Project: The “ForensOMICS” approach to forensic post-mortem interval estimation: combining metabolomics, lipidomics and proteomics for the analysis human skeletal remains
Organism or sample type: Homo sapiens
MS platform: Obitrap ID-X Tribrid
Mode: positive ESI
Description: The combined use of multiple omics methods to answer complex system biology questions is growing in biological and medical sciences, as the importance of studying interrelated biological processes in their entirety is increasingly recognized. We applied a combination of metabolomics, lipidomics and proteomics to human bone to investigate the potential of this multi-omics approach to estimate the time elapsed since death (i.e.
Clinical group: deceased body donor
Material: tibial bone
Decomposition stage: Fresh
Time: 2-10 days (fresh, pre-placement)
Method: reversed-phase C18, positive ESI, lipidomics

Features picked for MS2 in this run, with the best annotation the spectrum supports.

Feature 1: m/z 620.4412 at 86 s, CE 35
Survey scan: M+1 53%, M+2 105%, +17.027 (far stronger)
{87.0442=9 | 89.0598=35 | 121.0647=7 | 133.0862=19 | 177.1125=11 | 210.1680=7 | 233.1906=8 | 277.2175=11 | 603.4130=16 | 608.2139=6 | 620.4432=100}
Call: No confident match or formula.

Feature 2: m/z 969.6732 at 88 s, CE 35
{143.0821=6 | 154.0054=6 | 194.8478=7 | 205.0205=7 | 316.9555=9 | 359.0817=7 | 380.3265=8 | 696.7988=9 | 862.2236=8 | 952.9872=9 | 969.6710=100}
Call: Not annotated.

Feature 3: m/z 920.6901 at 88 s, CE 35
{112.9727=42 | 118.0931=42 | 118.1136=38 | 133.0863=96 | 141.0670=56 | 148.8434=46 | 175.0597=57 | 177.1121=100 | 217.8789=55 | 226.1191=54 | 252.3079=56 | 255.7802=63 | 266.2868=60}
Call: Unknown.

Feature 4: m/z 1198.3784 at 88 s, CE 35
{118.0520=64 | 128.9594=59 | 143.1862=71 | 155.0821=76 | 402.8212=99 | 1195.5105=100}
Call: Unknown.

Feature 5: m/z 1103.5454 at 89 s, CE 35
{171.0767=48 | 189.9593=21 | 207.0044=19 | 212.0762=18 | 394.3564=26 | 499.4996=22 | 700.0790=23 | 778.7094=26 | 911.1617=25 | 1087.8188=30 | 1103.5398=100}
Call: Unknown.
